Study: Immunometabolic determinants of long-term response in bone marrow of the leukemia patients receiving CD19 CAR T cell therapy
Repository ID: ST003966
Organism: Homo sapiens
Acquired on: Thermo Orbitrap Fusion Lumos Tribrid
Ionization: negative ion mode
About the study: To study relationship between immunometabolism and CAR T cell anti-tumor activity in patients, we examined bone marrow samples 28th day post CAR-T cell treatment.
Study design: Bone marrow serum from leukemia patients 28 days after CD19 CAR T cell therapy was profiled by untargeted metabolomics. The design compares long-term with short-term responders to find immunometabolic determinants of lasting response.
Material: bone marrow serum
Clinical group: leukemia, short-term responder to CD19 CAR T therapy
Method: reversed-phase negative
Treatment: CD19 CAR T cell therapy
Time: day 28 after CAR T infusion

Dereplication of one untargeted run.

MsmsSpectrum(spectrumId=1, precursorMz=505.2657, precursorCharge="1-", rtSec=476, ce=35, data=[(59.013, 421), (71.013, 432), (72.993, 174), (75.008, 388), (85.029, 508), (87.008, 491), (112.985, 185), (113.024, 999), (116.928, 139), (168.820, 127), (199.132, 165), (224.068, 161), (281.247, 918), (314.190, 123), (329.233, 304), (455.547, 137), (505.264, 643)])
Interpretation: Ion formula C24H41O11-; adduct and structure open. Confidence 0.97.
Peaks: m/z 59.013 C2H3O2-; m/z 71.013 C3H3O2-; m/z 72.993 C2HO3-; m/z 75.008 C2H3O3-; m/z 85.029 C4H5O2-; m/z 87.008 C3H3O3-; m/z 113.024 C5H5O3-; m/z 199.132 C11H19O3-; m/z 224.068 C11H12O5-•; m/z 281.247 C18H33O2-; m/z 505.264 C24H41O11- (precursor)

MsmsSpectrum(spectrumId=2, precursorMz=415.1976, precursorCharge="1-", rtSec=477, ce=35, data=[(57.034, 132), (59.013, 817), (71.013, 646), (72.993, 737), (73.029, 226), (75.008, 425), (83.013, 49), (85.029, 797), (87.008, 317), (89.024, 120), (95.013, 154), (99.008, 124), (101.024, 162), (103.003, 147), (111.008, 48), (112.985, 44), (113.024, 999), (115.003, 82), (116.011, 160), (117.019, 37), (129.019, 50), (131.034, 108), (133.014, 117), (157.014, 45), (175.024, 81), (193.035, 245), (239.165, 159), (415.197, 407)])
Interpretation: Ion C20H31O9-, likely [M-H]- of C20H32O9; structure open. Confidence 0.98.
Peaks: m/z 57.034 C3H5O-; m/z 59.013 C2H3O2-; m/z 71.013 C3H3O2-; m/z 72.993 C2HO3-; m/z 73.029 C3H5O2-; m/z 75.008 C2H3O3-; m/z 83.013 C4H3O2-; m/z 85.029 C4H5O2-; m/z 87.008 C3H3O3-; m/z 89.024 C3H5O3-; m/z 95.013 C5H3O2-; m/z 99.008 C4H3O3-; m/z 101.024 C4H5O3-; m/z 103.003 C3H3O4-; m/z 111.008 C5H3O3-; m/z 113.024 C5H5O3-; m/z 115.003 C4H3O4-; m/z 129.019 C5H5O4-; m/z 131.034 C5H7O4-; m/z 133.014 C4H5O5-; m/z 157.014 C6H5O5-; m/z 175.024 C6H7O6-; m/z 193.035 C6H9O7-; m/z 239.165 C14H23O3- loss of C6H8O6; m/z 415.197 C20H31O9- (precursor)

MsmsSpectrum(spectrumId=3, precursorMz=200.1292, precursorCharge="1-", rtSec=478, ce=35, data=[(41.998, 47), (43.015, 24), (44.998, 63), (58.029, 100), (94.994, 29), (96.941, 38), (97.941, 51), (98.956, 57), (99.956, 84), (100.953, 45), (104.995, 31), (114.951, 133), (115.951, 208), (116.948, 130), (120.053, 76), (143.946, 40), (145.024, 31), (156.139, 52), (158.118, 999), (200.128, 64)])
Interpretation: Ion C10H18NO3-, likely [M-H]- of C10H19NO3; structure open. Class: Carboxylic acids and derivatives. Confidence 0.98.
Candidates for C10H19NO3 [M-H]-, with the chance of each: 0.13 N-Acetylaminooctanoic acid, CCCCCCC(NC(C)=O)C(=O)O; 0.87 none of these
Peaks: m/z 41.998 CNO- loss of C9H18O2; m/z 44.998 CHO2- loss of C9H17NO; m/z 58.029 C2H4NO- loss of C8H14O2; m/z 156.139 C9H18NO- loss of CO2; m/z 158.118 C8H16NO2- loss of C2H2O; m/z 200.128 C10H18NO3- (precursor)

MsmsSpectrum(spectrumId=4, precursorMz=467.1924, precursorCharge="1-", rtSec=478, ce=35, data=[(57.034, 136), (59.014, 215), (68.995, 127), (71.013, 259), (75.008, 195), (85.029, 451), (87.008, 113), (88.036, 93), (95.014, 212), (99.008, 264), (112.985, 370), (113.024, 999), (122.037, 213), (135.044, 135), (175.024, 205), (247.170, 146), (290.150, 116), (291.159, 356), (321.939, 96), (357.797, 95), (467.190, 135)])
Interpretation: Ion formula C23H31O10-; adduct and structure open. Confidence 1.00.
Peaks: m/z 57.034 C3H5O-; m/z 59.014 C2H3O2-; m/z 71.013 C3H3O2-; m/z 75.008 C2H3O3-; m/z 85.029 C4H5O2-; m/z 87.008 C3H3O3-; m/z 95.014 C5H3O2-; m/z 99.008 C4H3O3-; m/z 113.024 C5H5O3-; m/z 122.037 C7H6O2-•; m/z 135.044 C8H7O2-; m/z 175.024 C6H7O6-; m/z 247.170 C16H23O2-; m/z 290.150 C17H22O4-•; m/z 291.159 C17H23O4- loss of C6H8O6; m/z 467.190 C23H31O10- (precursor)

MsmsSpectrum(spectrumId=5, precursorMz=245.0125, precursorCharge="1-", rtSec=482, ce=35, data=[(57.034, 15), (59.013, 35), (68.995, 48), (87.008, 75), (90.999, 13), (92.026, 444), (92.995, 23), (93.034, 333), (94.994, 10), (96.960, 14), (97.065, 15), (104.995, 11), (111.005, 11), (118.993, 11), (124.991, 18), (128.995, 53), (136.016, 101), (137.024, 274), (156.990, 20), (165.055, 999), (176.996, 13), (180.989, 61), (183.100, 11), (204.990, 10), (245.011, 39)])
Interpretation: Ion C9H9O6S-, likely [M-H]- of C9H10O6S; structure open. Confidence 0.97.
Candidates for C9H10O6S [M-H]-, with the chance of each: 0.56 ethyl 4-hydroxybenzoate sulfate, CCOC(=O)c1ccc(OS(=O)(=O)O)cc1; 0.44 none of these
Peaks: m/z 87.008 C3H3O3- loss of C6H6O3S; m/z 92.026 C6H4O-•; m/z 93.034 C6H5O- loss of C3H4O5S; m/z 136.016 C7H4O3-•; m/z 137.024 C7H5O3- loss of C2H4O3S; m/z 165.055 C9H9O3- loss of SO3; m/z 245.011 C9H9O6S- (precursor)

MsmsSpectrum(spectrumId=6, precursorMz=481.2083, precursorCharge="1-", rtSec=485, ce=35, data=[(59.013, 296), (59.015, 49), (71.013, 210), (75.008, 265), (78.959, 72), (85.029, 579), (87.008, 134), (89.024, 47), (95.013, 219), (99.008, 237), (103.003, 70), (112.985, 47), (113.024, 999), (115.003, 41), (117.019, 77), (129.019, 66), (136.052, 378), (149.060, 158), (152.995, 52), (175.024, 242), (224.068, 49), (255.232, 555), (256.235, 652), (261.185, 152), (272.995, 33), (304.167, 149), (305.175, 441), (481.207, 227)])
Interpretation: Ion formula C24H33O10-; adduct and structure open. Confidence 1.00.
Peaks: m/z 59.013 C2H3O2-; m/z 71.013 C3H3O2-; m/z 75.008 C2H3O3-; m/z 85.029 C4H5O2-; m/z 87.008 C3H3O3-; m/z 89.024 C3H5O3-; m/z 95.013 C5H3O2-; m/z 99.008 C4H3O3-; m/z 103.003 C3H3O4-; m/z 113.024 C5H5O3-; m/z 115.003 C4H3O4-; m/z 117.019 C4H5O4-; m/z 129.019 C5H5O4-; m/z 136.052 C8H8O2-•; m/z 149.060 C9H9O2-; m/z 175.024 C6H7O6-; m/z 261.185 C17H25O2-; m/z 304.167 C18H24O4-•; m/z 305.175 C18H25O4- loss of C6H8O6; m/z 481.207 C24H33O10- (precursor)

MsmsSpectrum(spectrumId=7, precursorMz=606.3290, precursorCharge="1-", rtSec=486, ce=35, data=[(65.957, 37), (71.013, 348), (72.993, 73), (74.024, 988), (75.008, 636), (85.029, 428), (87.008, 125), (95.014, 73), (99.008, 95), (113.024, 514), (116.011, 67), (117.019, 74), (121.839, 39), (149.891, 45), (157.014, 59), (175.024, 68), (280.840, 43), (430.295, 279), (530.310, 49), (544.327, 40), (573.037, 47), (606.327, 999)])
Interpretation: Ion C32H48NO10-, likely [M-H]- of C32H49NO10; structure open. Class: Steroids and steroid derivatives. Confidence 0.94.
Candidates for C32H49NO10 [M-H]-, with the chance of each: 0.17 CC(CCC(=O)NCC(=O)O)C1CCC2C3CC=C4CC(OC5OC(C(=O)O)C(O)C(O)C5O)CCC4(C)C3CCC12C (in silico); 0.83 none of these
Peaks: m/z 71.013 C3H3O2-; m/z 72.993 C2HO3-; m/z 74.024 C2H4NO2-; m/z 75.008 C2H3O3-; m/z 85.029 C4H5O2-; m/z 87.008 C3H3O3-; m/z 95.014 C5H3O2-; m/z 99.008 C4H3O3-; m/z 113.024 C5H5O3-; m/z 117.019 C4H5O4-; m/z 157.014 C6H5O5-; m/z 175.024 C6H7O6-; m/z 430.295 C26H40NO4- loss of C6H8O6; m/z 530.310 C30H44NO7- loss of C2H4O3; m/z 606.327 C32H48NO10- (precursor)

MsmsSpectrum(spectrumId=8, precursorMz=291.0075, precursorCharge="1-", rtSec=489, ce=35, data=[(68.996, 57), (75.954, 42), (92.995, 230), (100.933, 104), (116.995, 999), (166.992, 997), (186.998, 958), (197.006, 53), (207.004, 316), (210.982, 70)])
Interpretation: Unknown.

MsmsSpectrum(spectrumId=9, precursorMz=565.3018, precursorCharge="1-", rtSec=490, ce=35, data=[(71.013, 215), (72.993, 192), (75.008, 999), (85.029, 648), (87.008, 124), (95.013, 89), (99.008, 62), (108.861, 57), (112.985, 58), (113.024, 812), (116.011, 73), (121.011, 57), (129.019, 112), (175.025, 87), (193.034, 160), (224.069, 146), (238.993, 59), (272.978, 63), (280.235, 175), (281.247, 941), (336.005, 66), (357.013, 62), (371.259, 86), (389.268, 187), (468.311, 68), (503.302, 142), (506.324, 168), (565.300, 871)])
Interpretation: Ion C30H45O10-, likely [M-H]- of C30H46O10; structure open. Class: Steroids and steroid derivatives. Confidence 0.94.
Peaks: m/z 71.013 C3H3O2-; m/z 72.993 C2HO3-; m/z 75.008 C2H3O3-; m/z 85.029 C4H5O2-; m/z 87.008 C3H3O3-; m/z 95.013 C5H3O2-; m/z 99.008 C4H3O3-; m/z 113.024 C5H5O3-; m/z 129.019 C5H5O4-; m/z 175.025 C6H7O6-; m/z 193.034 C6H9O7-; m/z 224.069 C11H12O5-•; m/z 281.247 C18H33O2-; m/z 389.268 C24H37O4- loss of C6H8O6; m/z 565.300 C30H45O10- (precursor)

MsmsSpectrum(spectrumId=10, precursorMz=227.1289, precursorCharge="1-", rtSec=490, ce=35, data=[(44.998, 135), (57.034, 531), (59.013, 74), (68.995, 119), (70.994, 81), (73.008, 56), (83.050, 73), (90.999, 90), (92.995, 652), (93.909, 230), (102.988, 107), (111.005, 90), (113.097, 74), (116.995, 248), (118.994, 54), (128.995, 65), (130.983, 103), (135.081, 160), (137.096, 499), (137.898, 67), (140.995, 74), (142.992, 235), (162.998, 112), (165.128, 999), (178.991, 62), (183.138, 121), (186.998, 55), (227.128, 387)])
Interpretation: Ion C12H19O4-, likely [M-H]- of C12H20O4; structure open. Confidence 0.99.
Peaks: m/z 44.998 CHO2- loss of C11H18O2; m/z 57.034 C3H5O- loss of C9H14O3; m/z 59.013 C2H3O2- loss of C10H16O2; m/z 83.050 C5H7O- loss of C7H12O3; m/z 113.097 C7H13O- loss of C5H6O3; m/z 135.081 C9H11O- loss of C3H8O3; m/z 137.096 C9H13O- loss of C3H6O3; m/z 165.128 C11H17O- loss of CH2O3; m/z 183.138 C11H19O2- loss of CO2; m/z 227.128 C12H19O4- (precursor)

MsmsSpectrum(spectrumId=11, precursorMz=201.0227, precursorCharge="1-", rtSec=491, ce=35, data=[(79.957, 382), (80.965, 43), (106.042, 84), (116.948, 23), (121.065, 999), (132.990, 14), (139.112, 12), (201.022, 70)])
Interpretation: Ion C8H9O4S-; neutral C8H10O4S, RDBE 4; structure open.
Peaks: m/z 80.965 HO3S- loss of C8H8O; m/z 121.065 C8H9O- loss of SO3; m/z 201.022 C8H9O4S- (precursor)

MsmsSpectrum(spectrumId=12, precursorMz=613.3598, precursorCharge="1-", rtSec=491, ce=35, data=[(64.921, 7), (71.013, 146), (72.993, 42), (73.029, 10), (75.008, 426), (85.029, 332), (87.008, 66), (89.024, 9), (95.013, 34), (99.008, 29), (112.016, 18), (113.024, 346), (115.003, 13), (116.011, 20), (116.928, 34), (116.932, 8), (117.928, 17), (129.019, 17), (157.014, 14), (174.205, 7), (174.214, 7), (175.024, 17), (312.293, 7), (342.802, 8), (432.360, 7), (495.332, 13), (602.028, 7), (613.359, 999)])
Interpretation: Tentative composition C32H53O11-. Confidence 0.88.
Peaks: m/z 71.013 C3H3O2-; m/z 72.993 C2HO3-; m/z 75.008 C2H3O3-; m/z 85.029 C4H5O2-; m/z 87.008 C3H3O3-; m/z 95.013 C5H3O2-; m/z 99.008 C4H3O3-; m/z 113.024 C5H5O3-; m/z 613.359 C32H53O11- (precursor)

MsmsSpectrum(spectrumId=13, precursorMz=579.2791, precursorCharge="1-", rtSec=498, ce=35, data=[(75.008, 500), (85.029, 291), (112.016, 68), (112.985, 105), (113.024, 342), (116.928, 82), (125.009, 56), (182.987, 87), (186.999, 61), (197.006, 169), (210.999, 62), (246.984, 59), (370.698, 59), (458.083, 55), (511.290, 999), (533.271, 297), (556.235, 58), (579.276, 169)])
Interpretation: Ion C28H44NaO11-, likely [M-H+HCOONa]- of C27H44O9; structure open. Class: Steroids and steroid derivatives. This ion alone may not settle the call. Confidence 0.92.
Peaks: m/z 75.008 C2H3O3-; m/z 85.029 C4H5O2-; m/z 112.985 C2H2NaO4-; m/z 113.024 C5H5O3-; m/z 125.009 C2H5O6-; m/z 197.006 C6H6NaO6-; m/z 511.290 C27H43O9- loss of CHNaO2; m/z 533.271 C27H42NaO9- loss of CH2O2; m/z 579.276 C28H44NaO11- (precursor)

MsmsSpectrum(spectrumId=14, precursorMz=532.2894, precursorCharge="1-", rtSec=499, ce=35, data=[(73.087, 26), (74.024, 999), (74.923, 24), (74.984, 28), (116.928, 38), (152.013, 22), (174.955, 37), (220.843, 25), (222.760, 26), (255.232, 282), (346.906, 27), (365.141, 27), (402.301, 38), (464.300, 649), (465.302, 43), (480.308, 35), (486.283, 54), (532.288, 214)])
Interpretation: Ion formula C27H43NNaO8-; adduct and structure open. Class: Steroids and steroid derivatives. This ion alone may not settle the call. Confidence 0.96.
Peaks: m/z 74.024 C2H4NO2-; m/z 255.232 C16H31O2-; m/z 464.300 C26H42NO6- loss of CHNaO2; m/z 532.288 C27H43NNaO8- (precursor)

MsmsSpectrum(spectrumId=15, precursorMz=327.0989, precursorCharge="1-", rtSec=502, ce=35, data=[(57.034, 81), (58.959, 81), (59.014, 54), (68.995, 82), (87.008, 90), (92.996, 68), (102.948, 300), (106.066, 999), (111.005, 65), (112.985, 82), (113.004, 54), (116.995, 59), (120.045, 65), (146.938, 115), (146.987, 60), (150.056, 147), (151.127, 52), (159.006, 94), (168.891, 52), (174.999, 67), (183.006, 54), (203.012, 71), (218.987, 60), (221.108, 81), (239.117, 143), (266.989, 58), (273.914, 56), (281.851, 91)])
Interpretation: Ion C17H15N2O5-, likely [M-H]- of C17H16N2O5; structure open. Confidence 0.94.
Peaks: m/z 57.034 C3H5O-; m/z 59.014 C2H3O2-; m/z 87.008 C3H3O3-; m/z 106.066 C7H8N-; m/z 120.045 C7H6NO-; m/z 150.056 C8H8NO2- loss of C9H7NO3; m/z 221.108 C15H13N2- loss of C2H2O5; m/z 239.117 C15H15N2O- loss of C2O4

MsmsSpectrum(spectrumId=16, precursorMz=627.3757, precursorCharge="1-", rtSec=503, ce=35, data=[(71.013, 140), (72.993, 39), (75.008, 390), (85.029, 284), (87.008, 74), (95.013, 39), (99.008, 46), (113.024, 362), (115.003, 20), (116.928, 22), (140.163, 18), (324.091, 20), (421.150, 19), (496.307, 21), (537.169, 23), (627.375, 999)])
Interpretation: Ion C33H55O11-, likely [M-H]- of C33H56O11; structure open. Class: Steroids and steroid derivatives. Confidence 0.88.
Peaks: m/z 71.013 C3H3O2-; m/z 72.993 C2HO3-; m/z 75.008 C2H3O3-; m/z 85.029 C4H5O2-; m/z 87.008 C3H3O3-; m/z 95.013 C5H3O2-; m/z 99.008 C4H3O3-; m/z 113.024 C5H5O3-; m/z 115.003 C4H3O4-; m/z 627.375 C33H55O11- (precursor)

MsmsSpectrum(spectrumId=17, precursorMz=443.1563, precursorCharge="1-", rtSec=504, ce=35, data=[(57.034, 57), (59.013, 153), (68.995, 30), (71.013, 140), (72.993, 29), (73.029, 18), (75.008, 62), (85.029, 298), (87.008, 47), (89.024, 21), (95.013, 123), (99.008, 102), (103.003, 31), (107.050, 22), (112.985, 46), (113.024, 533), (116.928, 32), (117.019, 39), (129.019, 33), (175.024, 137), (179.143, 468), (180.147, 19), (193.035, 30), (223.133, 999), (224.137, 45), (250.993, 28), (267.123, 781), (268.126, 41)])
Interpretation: Ion C20H27O11-, likely [M-H]- of C20H28O11; structure open. Confidence 0.97.
Candidates for C20H28O11 [M-H]-, with the chance of each: 0.10 CC12CCC(C(=O)OC3OC(C(=O)O)C(O)C(O)C3O)C(CCC(=O)O)C1CCC2=O; 0.03 CCCCCc1oc(CCC(=O)OC2OC(C(=O)O)C(O)C(O)C2O)c(C(=O)O)c1C (in silico); 0.87 none of these
Peaks: m/z 57.034 C3H5O-; m/z 59.013 C2H3O2-; m/z 71.013 C3H3O2-; m/z 75.008 C2H3O3-; m/z 85.029 C4H5O2-; m/z 87.008 C3H3O3-; m/z 95.013 C5H3O2-; m/z 99.008 C4H3O3-; m/z 113.024 C5H5O3-; m/z 175.024 C6H7O6-; m/z 179.143 C12H19O-; m/z 223.133 C13H19O3-; m/z 267.123 C14H19O5- loss of C6H8O6

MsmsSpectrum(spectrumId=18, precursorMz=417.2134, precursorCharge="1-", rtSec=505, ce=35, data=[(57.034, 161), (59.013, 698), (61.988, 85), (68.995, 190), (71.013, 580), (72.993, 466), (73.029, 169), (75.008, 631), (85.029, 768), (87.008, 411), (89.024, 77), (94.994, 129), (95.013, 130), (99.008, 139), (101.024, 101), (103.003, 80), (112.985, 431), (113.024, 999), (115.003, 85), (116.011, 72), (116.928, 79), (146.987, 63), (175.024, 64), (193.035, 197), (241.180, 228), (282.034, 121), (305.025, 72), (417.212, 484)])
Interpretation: Ion C20H33O9-, likely [M-H]- of C20H34O9; structure open. Confidence 0.94.
Peaks: m/z 57.034 C3H5O-; m/z 59.013 C2H3O2-; m/z 71.013 C3H3O2-; m/z 72.993 C2HO3-; m/z 73.029 C3H5O2-; m/z 75.008 C2H3O3-; m/z 85.029 C4H5O2-; m/z 87.008 C3H3O3-; m/z 89.024 C3H5O3-; m/z 95.013 C5H3O2-; m/z 99.008 C4H3O3-; m/z 101.024 C4H5O3-; m/z 103.003 C3H3O4-; m/z 113.024 C5H5O3-; m/z 115.003 C4H3O4-; m/z 175.024 C6H7O6-; m/z 193.035 C6H9O7-; m/z 241.180 C14H25O3- loss of C6H8O6; m/z 417.212 C20H33O9- (precursor)

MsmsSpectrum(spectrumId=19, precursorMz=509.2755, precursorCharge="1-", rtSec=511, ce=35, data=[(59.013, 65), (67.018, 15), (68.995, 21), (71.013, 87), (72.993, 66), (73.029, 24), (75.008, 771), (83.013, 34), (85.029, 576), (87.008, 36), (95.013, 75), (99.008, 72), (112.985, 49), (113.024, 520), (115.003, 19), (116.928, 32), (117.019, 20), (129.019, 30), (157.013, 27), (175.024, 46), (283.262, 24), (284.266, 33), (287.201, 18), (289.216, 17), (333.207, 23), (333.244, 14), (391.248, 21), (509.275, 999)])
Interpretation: Ion C27H41O9-, likely [M-H]- of C27H42O9; structure open. Class: Steroids and steroid derivatives. Confidence 0.96.
Peaks: m/z 59.013 C2H3O2-; m/z 71.013 C3H3O2-; m/z 72.993 C2HO3-; m/z 75.008 C2H3O3-; m/z 83.013 C4H3O2-; m/z 85.029 C4H5O2-; m/z 87.008 C3H3O3-; m/z 95.013 C5H3O2-; m/z 99.008 C4H3O3-; m/z 113.024 C5H5O3-; m/z 175.024 C6H7O6-; m/z 509.275 C27H41O9- (precursor)

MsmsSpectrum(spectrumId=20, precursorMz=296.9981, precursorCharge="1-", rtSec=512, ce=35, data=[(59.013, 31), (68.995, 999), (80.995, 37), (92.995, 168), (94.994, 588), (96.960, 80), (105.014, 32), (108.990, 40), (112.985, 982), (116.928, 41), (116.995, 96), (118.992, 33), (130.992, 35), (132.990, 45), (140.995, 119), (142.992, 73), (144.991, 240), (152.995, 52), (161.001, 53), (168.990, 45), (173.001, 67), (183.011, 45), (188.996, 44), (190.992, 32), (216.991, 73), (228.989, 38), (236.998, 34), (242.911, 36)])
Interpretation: Not annotated.
